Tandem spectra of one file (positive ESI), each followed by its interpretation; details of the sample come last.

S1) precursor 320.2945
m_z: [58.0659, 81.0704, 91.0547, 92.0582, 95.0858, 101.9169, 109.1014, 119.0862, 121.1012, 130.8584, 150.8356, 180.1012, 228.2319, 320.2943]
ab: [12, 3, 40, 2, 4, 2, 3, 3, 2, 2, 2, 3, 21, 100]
annotation: ["C3H8N+", "C6H9+", "C7H7+", null, "C7H11+", null, "C8H13+", "C9H11+", "C9H13+ (C12H25NO lost)", null, null, null, "C14H30NO+ (C7H8 lost)", "precursor"]
Call: Likely formula C21H38NO ([M]+, ion C21H38NO+). Elutes at 267 s.
Candidates for C21H38NO [M]+, with the chance of each: 0.49 benzyl-(12-hydroxydodecyl)-dimethylazanium, C[N+](C)(CCCCCCCCCCCCO)Cc1ccccc1; 0.08 benzyl-(11-hydroxydodecyl)-dimethylazanium, CC(O)CCCCCCCCCC[N+](C)(C)Cc1ccccc1; 0.05 benzyl-(2-hydroxydodecyl)-dimethylazanium, CCCCCCCCCCC(O)C[N+](C)(C)Cc1ccccc1; 0.38 something else

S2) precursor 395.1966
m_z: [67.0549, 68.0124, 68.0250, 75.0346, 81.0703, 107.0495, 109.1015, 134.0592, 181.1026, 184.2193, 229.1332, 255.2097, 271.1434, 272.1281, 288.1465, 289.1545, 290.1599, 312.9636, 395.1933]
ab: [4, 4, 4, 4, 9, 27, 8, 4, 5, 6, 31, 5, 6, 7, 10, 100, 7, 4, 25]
annotation: ["C5H7+", "C3H2NO+", null, null, "C6H9+", "C7H7O+", "C8H13+", null, null, null, "C14H17N2O+ (C9H10O3 lost)", null, "C16H19N2O2+ (C7H8O2 lost)", "C16H18NO3+ (C7H9NO lost)", "C16H20N2O3+•", "C16H21N2O3+ (C7H6O lost)", null, null, "precursor"]
Call: Likely formula C23H26N2O4 ([M+H]+, ion C23H27N2O4+). Elutes at 304 s.

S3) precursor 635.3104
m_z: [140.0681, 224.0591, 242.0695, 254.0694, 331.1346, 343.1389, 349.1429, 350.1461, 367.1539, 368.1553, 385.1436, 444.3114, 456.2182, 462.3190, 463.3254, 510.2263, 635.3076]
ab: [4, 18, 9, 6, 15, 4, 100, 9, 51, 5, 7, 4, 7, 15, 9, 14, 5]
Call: Unknown. Elutes at 310 s.

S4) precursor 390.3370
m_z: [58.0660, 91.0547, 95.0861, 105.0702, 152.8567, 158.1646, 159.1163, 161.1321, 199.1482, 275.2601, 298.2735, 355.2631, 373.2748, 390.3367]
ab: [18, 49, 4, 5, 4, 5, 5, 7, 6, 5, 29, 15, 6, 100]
annotation: ["C3H8N+", "C7H7+", "C7H11+", "C8H9+", null, null, "C12H15+", "C12H17+", "C15H19+ (C10H25NO2 lost)", null, "C18H36NO2+ (C7H8 lost)", null, null, "precursor"]
Call: Likely formula C25H44NO2 ([M]+, ion C25H44NO2+). Elutes at 334 s.
Candidates for C25H44NO2 [M]+, with the chance of each: 0.20 C[N+](C)(CCCCCCCCCCCCCCCC(=O)O)Cc1ccccc1 (in silico); 0.03 COC(=O)CCCCCCCCCCCCCC[N+](C)(C)Cc1ccccc1 (in silico); 0.77 something else

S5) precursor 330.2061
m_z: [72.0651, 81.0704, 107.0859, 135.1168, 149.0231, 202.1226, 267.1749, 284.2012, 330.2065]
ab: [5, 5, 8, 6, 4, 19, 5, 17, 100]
annotation: [null, "C6H9+", "C8H11+", "C10H15+ (C10H13NO3 lost)", "C8H5O3+ (C12H23N lost)", "C13H16NO+ (C7H12O2 lost)", "C19H23O+ (CH5NO2 lost)", "C19H26NO+ (CH2O2 lost)", "precursor"]
Call: Composition C20H28NO3+; not identified further. Elutes at 355 s.
Candidates for C20H27NO3 [M+H]+, with the chance of each: 0.14 CC1(C(=O)O)CCCC2(C)C1CCC1(C)C3=C(CCC12)C(=O)N=C3 (in silico); 0.11 CC(C)c1ccc2c(c1)NC(=O)CC1C(C)(C(=O)O)CCCC21C; 0.09 NCC1OC(C23CC4CC(CC(C4)C2)C3)Cc2c1ccc(O)c2O; 0.66 something else

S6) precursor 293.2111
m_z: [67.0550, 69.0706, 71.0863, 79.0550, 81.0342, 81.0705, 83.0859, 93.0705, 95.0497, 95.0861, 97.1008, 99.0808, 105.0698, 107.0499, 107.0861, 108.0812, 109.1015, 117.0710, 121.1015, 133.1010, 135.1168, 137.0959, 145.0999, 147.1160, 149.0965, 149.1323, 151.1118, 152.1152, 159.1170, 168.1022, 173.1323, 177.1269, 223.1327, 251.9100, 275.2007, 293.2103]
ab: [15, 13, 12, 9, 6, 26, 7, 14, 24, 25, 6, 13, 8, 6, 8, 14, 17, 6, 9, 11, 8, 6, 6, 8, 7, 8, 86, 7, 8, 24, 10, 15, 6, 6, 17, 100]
annotation: ["C5H7+", "C5H9+", "C5H11+", "C6H7+", null, "C6H9+", "C6H11+", "C7H9+", "C6H7O+ (C12H22O2 lost)", "C7H11+ (C11H18O3 lost)", "C7H13+ (C11H16O3 lost)", "C6H11O+ (C12H18O2 lost)", "C8H9+ (C10H20O3 lost)", "C7H7O+ (C11H22O2 lost)", "C8H11+ (C10H18O3 lost)", null, "C8H13+ (C10H16O3 lost)", "C9H9+ (C9H20O3 lost)", "C9H13+ (C9H16O3 lost)", "C10H13+ (C8H16O3 lost)", "C10H15+ (C8H14O3 lost)", "C9H13O+ (C9H16O2 lost)", null, null, "C10H13O+ (C8H16O2 lost)", "C11H17+ (C7H12O3 lost)", "C10H15O+ (C8H14O2 lost)", null, "C12H15+ (C6H14O3 lost)", null, "C13H17+ (C5H12O3 lost)", "C12H17O+ (C6H12O2 lost)", null, null, "C18H27O2+ (H2O lost)", "precursor"]
Call: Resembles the [M+H-H2O]+ spectrum of FA 18:3;O (m/z 277.2162); the precursor differs by +O. That gives C18H29O3+. The scaffold is a hypothesis. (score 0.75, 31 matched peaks). Elutes at 361 s.

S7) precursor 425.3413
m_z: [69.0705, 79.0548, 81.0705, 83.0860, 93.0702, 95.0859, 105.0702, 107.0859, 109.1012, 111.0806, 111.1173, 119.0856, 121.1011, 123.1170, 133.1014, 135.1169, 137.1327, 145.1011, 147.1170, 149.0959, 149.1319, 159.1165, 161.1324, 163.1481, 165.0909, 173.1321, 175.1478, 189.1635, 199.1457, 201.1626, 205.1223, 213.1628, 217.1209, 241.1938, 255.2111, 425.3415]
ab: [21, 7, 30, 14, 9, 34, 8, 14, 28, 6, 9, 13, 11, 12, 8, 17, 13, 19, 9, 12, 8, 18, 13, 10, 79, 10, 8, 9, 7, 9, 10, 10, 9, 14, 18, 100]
annotation: ["C5H9+", "C6H7+", "C6H9+", "C6H11+", "C7H9+", "C7H11+", "C8H9+", "C8H11+", "C8H13+", "C7H11O+", "C8H15+", "C9H11+", "C9H13+", "C9H15+", "C10H13+", "C10H15+", "C10H17+", "C11H13+", "C11H15+", "C10H13O+", "C11H17+", "C12H15+", "C12H17+", "C12H19+", "C10H13O2+", "C13H17+", "C13H19+", "C14H21+", null, null, "C13H17O2+", null, null, null, "C19H27+ (C10H18O2 lost)", "precursor"]
Call: Likely formula C29H44O2 ([M+H]+, ion C29H45O2+). Elutes at 388 s.
Candidates, with the chance of each: 0.50 alpha-Tocotrienol, CC(C)=CCCC(C)=CCCC(C)=CCCC1(C)CCc2c(C)c(O)c(C)c(C)c2O1 as [M+H]+; 0.07 C=C(CCC=C(C)CCC=C(C)CCC=C(C)C)CCc1c(C)c(O)c(C)c(C)c1O as [M+H]+; 0.05 CC(C)=CCCC(C)=CCCC(C)=CCCC(C)(O)CCc1c(C)c(O)c(C)c(C)c1O as [M+H-H2O]+; 0.04 C=CC(=C(C)CCC=C(C)CCCC(C)C)C1(C)CCc2c(C)c(O)c(C)c(C)c2O1 as [M+H]+; 0.04 CC(C)=CCCC(C)=CCCC(C)=CCCC(C)(O)CCc1c(C)c(C)c(O)c(O)c1C as [M+H-H2O]+; 0.30 something else

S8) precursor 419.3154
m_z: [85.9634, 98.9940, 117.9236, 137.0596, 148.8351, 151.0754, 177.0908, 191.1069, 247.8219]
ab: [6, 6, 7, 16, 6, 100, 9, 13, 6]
annotation: [null, null, null, "C8H9O2+", null, "C9H11O2+", "C11H13O2+", "C12H15O2+", null]
Call: Composition C26H43O4+; not identified further. Elutes at 498 s.

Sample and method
Species: Rattus norvegicus
Acquired on: Q Exactive
Preparation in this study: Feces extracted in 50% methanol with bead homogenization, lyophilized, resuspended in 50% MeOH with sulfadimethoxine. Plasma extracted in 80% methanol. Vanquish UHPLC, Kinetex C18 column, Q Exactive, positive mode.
Run details: latitude and longitude as deposited: 42.06 N, 87.67 W; treatment: control diet; material: feces; strain: Sprague Dawley; extract: methanol-water methanol-water (1:1); method: C18 reverse phase, positive mode, Q Exactive; time: time point 2
Project: ONR Primary - Stool and Plasma
Repository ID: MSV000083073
